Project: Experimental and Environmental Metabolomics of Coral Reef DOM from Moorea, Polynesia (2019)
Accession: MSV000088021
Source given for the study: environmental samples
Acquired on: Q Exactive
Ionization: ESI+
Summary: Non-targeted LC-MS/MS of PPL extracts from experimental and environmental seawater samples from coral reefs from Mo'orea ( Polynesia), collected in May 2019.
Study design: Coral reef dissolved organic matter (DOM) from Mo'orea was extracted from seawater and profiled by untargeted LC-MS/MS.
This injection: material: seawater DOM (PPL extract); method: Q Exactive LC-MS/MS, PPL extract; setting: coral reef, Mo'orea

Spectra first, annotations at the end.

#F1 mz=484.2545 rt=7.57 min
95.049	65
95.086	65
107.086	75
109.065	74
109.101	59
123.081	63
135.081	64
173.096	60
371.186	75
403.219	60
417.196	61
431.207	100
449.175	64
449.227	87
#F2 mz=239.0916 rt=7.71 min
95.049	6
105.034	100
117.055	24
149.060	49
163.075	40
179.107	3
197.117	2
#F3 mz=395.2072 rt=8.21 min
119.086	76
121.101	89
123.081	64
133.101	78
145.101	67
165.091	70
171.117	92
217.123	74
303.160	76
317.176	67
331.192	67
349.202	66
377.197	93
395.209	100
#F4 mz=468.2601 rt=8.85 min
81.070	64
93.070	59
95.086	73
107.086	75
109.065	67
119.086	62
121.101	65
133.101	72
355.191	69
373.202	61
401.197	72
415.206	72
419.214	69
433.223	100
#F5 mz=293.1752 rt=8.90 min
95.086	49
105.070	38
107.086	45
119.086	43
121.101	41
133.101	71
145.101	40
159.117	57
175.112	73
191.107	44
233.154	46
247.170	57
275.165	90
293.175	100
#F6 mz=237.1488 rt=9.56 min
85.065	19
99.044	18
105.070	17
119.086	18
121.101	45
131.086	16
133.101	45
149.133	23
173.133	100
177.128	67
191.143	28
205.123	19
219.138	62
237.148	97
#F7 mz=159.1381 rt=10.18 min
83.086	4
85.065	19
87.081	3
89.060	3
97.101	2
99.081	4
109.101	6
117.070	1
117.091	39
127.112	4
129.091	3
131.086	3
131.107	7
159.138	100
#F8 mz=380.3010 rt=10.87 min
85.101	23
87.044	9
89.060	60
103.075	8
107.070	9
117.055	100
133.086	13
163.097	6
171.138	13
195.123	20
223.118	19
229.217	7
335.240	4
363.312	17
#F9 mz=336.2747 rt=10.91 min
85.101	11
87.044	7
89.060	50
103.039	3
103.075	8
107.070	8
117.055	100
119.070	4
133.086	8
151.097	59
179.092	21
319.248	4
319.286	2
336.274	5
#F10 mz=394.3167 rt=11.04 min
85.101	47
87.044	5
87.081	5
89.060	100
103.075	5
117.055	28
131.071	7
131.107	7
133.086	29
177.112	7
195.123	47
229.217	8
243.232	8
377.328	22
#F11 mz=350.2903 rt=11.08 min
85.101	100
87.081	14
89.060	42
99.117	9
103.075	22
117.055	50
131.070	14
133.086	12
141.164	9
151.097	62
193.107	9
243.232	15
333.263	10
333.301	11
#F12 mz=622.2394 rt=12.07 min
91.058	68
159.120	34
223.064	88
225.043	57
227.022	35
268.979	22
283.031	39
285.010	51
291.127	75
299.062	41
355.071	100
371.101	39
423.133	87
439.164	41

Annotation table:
F1 (484.2545): The ion is C24H38NO9+.
Annotated peaks: 95.049 C6H7O+ | 95.086 C7H11+ | 107.086 C8H11+ | 109.065 C7H9O+ | 109.101 C8H13+ | 123.081 C8H11O+ | 135.081 C9H11O+ | 173.096 C12H13O+ | 371.186 C22H27O5+ | 403.219 C19H33NO8+• | 431.207 C24H31O7+
F2 (239.0916): C12H15O5+; most likely C12H14O5 as [M+H]+. No structure assigned.
Annotated peaks: 95.049 C6H7O+ | 105.034 C7H5O+ | 117.055 C5H9O3+ | 149.060 C9H9O2+ | 163.075 C10H11O2+
F3 (395.2072): The ion is C21H31O7+.
Annotated peaks: 119.086 C9H11+ | 121.101 C9H13+ | 123.081 C8H11O+ | 133.101 C10H13+ | 145.101 C11H13+ | 165.091 C10H13O2+ | 171.117 C13H15+ | 217.123 C14H17O2+ | 303.160 C18H23O4+ | 317.176 C19H25O4+ | 331.192 C20H27O4+ | 349.202 C20H29O5+ | 377.197 C21H29O6+ | 395.209 precursor
F4 (468.2601): C24H38NO8+; most likely C24H34O8 as [M+NH4]+. No structure assigned.
Annotated peaks: 81.070 C6H9+ | 93.070 C7H9+ | 95.086 C7H11+ | 107.086 C8H11+ | 109.065 C7H9O+ | 119.086 C9H11+ | 121.101 C9H13+ | 133.101 C10H13+ | 355.191 C22H27O4+ | 373.202 C22H29O5+ | 401.197 C23H29O6+ | 433.223 C24H33O7+
F5 (293.1752): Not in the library, but it fragments like parthenolide (C=C1C(=O)OC2C1CCC(C)=CCCC1(C)OC21) offset by +44.0262 = +C2H4O. That gives C17H24O4 ([M+H]+). The formula is firmer than the structure.
Annotated peaks: 95.086 C7H11+ | 105.070 C8H9+ | 107.086 C8H11+ | 119.086 C9H11+ | 121.101 C9H13+ | 133.101 C10H13+ | 145.101 C11H13+ | 159.117 C12H15+ | 175.112 C12H15O+ | 191.107 C12H15O2+ | 233.154 C15H21O2+ | 247.170 C16H23O2+ | 275.165 C17H23O3+ | 293.175 precursor
F6 (237.1488): Level 3: related to the [M+H]+ ion of Damsin, C=C1C(=O)OC2C1CCC(C)C1CCC(=O)C12C, with -C (-12.0000 Da). Likely C14H20O3, observed as [M+H]+. Treat the relationship as a lead only.
Annotated peaks: 85.065 C5H9O+ | 105.070 C8H9+ | 119.086 C9H11+ | 121.101 C9H13+ | 131.086 C10H11+ | 133.101 C10H13+ | 149.133 C11H17+ | 173.133 C13H17+ | 177.128 C12H17O+ | 191.143 C13H19O+ | 219.138 C14H19O2+ | 237.148 precursor
F7 (159.1381): The ion is C9H19O2+.
Annotated peaks: 83.086 C6H11+ | 85.065 C5H9O+ | 87.081 C5H11O+ | 97.101 C7H13+ | 99.081 C6H11O+ | 109.101 C8H13+ | 117.091 C6H13O2+ | 127.112 C8H15O+ | 129.091 C7H13O2+ | 131.107 C7H15O2+ | 159.138 precursor
F8 (380.3010): C19H42NO6+; most likely C19H38O6 as [M+NH4]+. No structure assigned.
Ranked candidates for C19H38O6 [M+NH4]+: methyl 2-[2-[2-(2-decoxyethoxy)ethoxy]ethoxy]acetate, CCCCCCCCCCOCCOCCOCCOCC(=O)OC (0.46) | not listed (0.54)
Annotated peaks: 85.101 C6H13+ | 87.044 C4H7O2+ | 89.060 C4H9O2+ | 103.075 C5H11O2+ | 107.070 C4H11O3+ | 117.055 C5H9O3+ | 133.086 C6H13O3+ | 163.097 C7H15O4+ | 171.138 C10H19O2+ | 195.123 C8H19O5+ | 223.118 C9H19O6+ | 229.217 C14H29O2+
F9 (336.2747): C17H38NO5+; most likely C17H34O5 as [M+NH4]+. No structure assigned.
Ranked candidates for C17H34O5 [M+NH4]+: methyl 2-[2-(2-decoxyethoxy)ethoxy]acetate, CCCCCCCCCCOCCOCCOCC(=O)OC (0.22) | not listed (0.78)
Annotated peaks: 85.101 C6H13+ | 87.044 C4H7O2+ | 103.075 C5H11O2+ | 107.070 C4H11O3+ | 117.055 C5H9O3+ | 151.097 C6H15O4+ | 179.092 C7H15O5+ | 336.274 precursor
F10 (394.3167): C20H44NO6+; most likely C20H40O6 as [M+NH4]+. No structure assigned.
Annotated peaks: 85.101 C6H13+ | 87.044 C4H7O2+ | 87.081 C5H11O+ | 89.060 C4H9O2+ | 103.075 C5H11O2+ | 117.055 C5H9O3+ | 131.071 C6H11O3+ | 131.107 C7H15O2+ | 133.086 C6H13O3+ | 177.112 C8H17O4+ | 195.123 C8H19O5+ | 229.217 C14H29O2+ | 243.232 C15H31O2+
F11 (350.2903): C18H40NO5+; most likely C18H36O5 as [M+NH4]+. No structure assigned.
Annotated peaks: 85.101 C6H13+ | 87.081 C5H11O+ | 99.117 C7H15+ | 103.075 C5H11O2+ | 117.055 C5H9O3+ | 131.070 C6H11O3+ | 141.164 C10H21+ | 151.097 C6H15O4+ | 193.107 C8H17O5+ | 243.232 C15H31O2+ | 333.263 C18H37O5+
F12 (622.2394): The ion is best explained as C31H36F4N3O4S+.
Annotated peaks: 91.058 C4H11S+ | 159.120 C9H19S+
